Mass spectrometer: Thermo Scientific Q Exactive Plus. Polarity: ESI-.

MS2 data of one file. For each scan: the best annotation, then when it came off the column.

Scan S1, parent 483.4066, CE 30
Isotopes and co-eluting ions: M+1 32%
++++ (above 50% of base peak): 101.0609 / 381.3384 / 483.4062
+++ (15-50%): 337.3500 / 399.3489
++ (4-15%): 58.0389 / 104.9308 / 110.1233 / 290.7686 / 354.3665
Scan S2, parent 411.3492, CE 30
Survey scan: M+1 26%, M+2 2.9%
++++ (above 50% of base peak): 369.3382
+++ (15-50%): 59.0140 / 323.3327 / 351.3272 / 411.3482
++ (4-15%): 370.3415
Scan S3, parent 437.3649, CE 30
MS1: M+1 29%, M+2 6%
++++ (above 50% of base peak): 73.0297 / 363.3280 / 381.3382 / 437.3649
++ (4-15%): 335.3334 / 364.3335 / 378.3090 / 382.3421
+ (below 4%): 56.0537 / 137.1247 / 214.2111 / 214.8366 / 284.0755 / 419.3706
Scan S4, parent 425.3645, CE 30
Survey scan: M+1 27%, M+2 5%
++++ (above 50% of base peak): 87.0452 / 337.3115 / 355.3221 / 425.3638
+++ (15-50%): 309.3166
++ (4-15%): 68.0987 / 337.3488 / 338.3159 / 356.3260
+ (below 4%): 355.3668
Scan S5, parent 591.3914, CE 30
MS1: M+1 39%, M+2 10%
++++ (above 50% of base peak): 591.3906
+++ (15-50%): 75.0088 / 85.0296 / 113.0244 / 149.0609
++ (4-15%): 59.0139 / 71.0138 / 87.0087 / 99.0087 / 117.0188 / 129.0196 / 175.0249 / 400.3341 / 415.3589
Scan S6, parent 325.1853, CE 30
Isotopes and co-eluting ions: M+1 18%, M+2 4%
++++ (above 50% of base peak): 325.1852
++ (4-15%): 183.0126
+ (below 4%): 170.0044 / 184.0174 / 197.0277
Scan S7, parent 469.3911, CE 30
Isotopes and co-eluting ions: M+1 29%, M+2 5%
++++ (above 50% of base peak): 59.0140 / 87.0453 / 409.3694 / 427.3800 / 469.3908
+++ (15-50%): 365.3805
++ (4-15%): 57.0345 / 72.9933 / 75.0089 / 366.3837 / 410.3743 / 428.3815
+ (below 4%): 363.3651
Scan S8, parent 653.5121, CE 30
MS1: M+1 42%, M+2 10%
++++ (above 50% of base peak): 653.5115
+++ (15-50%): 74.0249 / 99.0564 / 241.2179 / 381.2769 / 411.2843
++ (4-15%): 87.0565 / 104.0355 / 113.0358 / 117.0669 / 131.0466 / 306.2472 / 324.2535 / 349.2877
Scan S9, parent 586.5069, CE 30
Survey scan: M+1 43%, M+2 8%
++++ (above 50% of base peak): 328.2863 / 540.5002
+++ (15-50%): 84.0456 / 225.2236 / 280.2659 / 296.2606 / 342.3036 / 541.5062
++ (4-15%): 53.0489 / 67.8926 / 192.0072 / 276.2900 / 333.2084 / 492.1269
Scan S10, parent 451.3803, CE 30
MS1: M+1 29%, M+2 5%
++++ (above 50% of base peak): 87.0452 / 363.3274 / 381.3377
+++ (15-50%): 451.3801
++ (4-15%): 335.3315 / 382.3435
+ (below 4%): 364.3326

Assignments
S1 (483.4066): Composition C29H55O5-; not identified further. (p = 0.92). Eluted at 15.3 min.
Annotated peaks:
  m/z 483.4062 C29H55O5- (precursor)
  m/z 399.3489 C24H47O4- (loss of C5H8O)
  m/z 381.3384 C24H45O3-
  m/z 101.0609 C5H9O2-
S2 (411.3492): Composition C25H47O4-; not identified further. Likely class: Fatty Acyls. Eluted at 15.1 min.
Annotated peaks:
  m/z 411.3482 C25H47O4- (precursor)
  m/z 369.3382 C23H45O3- (loss of C2H2O)
  m/z 351.3272 C23H43O2- (loss of C2H4O2)
  m/z 323.3327 C22H43O- (loss of C3H4O3)
  m/z 59.0140 C2H3O2-
S3 (437.3649): Composition C27H49O4-; not identified further. Likely class: Fatty Acyls. (p = 1.00). Eluted at 14.9 min.
Annotated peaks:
  m/z 437.3649 C27H49O4- (precursor)
  m/z 381.3382 C24H45O3- (loss of C3H4O)
  m/z 363.3280 C24H43O2- (loss of C3H6O2)
  m/z 335.3334 C23H43O-
  m/z 73.0297 C3H5O2-
S4 (425.3645): Composition C26H49O4-; not identified further. Likely class: Fatty Acyls. Eluted at 15.9 min.
Annotated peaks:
  m/z 425.3638 C26H49O4- (precursor)
  m/z 355.3221 C22H43O3- (loss of C4H6O)
  m/z 337.3488 C23H45O- (loss of C3H4O3)
  m/z 337.3115 C22H41O2- (loss of C4H8O2)
  m/z 309.3166 C21H41O-
  m/z 87.0452 C4H7O2-
S5 (591.3914): Likely formula C34H56O8 ([M-H]-, ion C34H55O8-). Likely class: Prenol lipids. Eluted at 16.1 min.
Ranked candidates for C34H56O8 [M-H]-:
  Cc1c(OC2OC(C(=O)O)C(O)C(O)C2O)cc2c(c1C)OC(C)(CCCC(C)CCCC(C)CCCC(C)C)CC2 (in silico): 0.15
  not listed: 0.85
Annotated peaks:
  m/z 591.3906 C34H55O8- (precursor)
  m/z 415.3589 C28H47O2-
  m/z 400.3341 C27H44O2-•
  m/z 175.0249 C6H7O6-
  m/z 149.0609 C9H9O2-
  m/z 129.0196 C5H5O4-
  m/z 117.0188 C4H5O4-
  m/z 113.0244 C5H5O3-
  m/z 99.0087 C4H3O3-
  m/z 87.0087 C3H3O3-
  m/z 85.0296 C4H5O2-
  m/z 75.0088 C2H3O3-
  m/z 71.0138 C3H3O2-
  m/z 59.0139 C2H3O2-
S6 (325.1853): Likely formula C18H30O3S ([M-H]-, ion C18H29O3S-). Eluted at 15.1 min.
Ranked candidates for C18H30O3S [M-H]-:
  4-dodecan-3-ylbenzenesulfonic acid, CCCCCCCCCC(CC)c1ccc(S(=O)(=O)O)cc1: 0.14
  4-dodecan-6-ylbenzenesulfonic acid, CCCCCCC(CCCCC)c1ccc(S(=O)(=O)O)cc1: 0.12
  4-dodecan-2-ylbenzenesulfonic acid, CCCCCCCCCCC(C)c1ccc(S(=O)(=O)O)cc1: 0.06
  Dodecylbenzenesulfonic acid, CCCCCCCCCCCCc1ccc(S(=O)(=O)O)cc1: 0.05
  not listed: 0.63
Annotated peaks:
  m/z 325.1852 C18H29O3S- (precursor)
  m/z 197.0277 C9H9O3S-
  m/z 183.0126 C8H7O3S-
S7 (469.3911): Tentative composition C28H53O5-. Eluted at 15.2 min.
Annotated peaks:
  m/z 469.3908 C28H53O5- (precursor)
  m/z 427.3800 C26H51O4- (loss of C2H2O)
  m/z 409.3694 C26H49O3- (loss of C2H4O2)
  m/z 365.3805 C25H49O-
  m/z 87.0453 C4H7O2-
  m/z 75.0089 C2H3O3-
  m/z 72.9933 C2HO3-
  m/z 59.0140 C2H3O2-
  m/z 57.0345 C3H5O-
S8 (653.5121): Likely formula C37H70N2O7 ([M-H]-, ion C37H69N2O7-). Likely class: Carboxylic acids and derivatives. Eluted at 15.6 min.
Ranked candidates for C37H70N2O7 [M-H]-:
  CC(C)CCCCCCCCCCCC(=O)OC(CCCCCCCCCCCC(C)C)CC(=O)NCC(=O)NC(CO)C(=O)O: 0.48
  CCCC(C)CCCCCCCCCC(CC(=O)NCC(=O)NC(CO)C(=O)O)OC(=O)CCCCCCCCCCCC(C)C: 0.09
  NAGlySer 15:0/17:0, CCCCCCCCCCCCCCC(=O)OC(CCCCCCCC)CCCCCCCC(=O)NCC(=O)NC(CO)C(=O)O: 0.08
  not listed: 0.35
Annotated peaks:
  m/z 653.5115 C37H69N2O7- (precursor)
  m/z 411.2843 C22H39N2O5-
  m/z 381.2769 C21H37N2O4-
  m/z 349.2877 C21H37N2O2-
  m/z 324.2535 C19H34NO3-
  m/z 241.2179 C15H29O2-
  m/z 131.0466 C4H7N2O3-
  m/z 117.0669 C4H9N2O2-
  m/z 113.0358 C4H5N2O2-
  m/z 104.0355 C3H6NO3-
  m/z 99.0564 C4H7N2O-
  m/z 87.0565 C3H7N2O-
  m/z 74.0249 C2H4NO2-
S9 (586.5069): Composition C34H68NO6-; not identified further. Likely class: Sphingolipids. Eluted at 15.3 min.
Annotated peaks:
  m/z 540.5002 C33H66NO4- (loss of CH2O2)
  m/z 328.2863 C19H38NO3-
  m/z 296.2606 C18H34NO2-
  m/z 280.2659 C18H34NO-
  m/z 84.0456 C4H6NO-
S10 (451.3803): Composition C28H51O4-; not identified further. Likely class: Fatty Acyls. (p = 1.00). Eluted at 15.9 min.
Annotated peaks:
  m/z 451.3801 C28H51O4- (precursor)
  m/z 381.3377 C24H45O3- (loss of C4H6O)
  m/z 363.3274 C24H43O2- (loss of C4H8O2)
  m/z 335.3315 C23H43O-
  m/z 87.0452 C4H7O2-
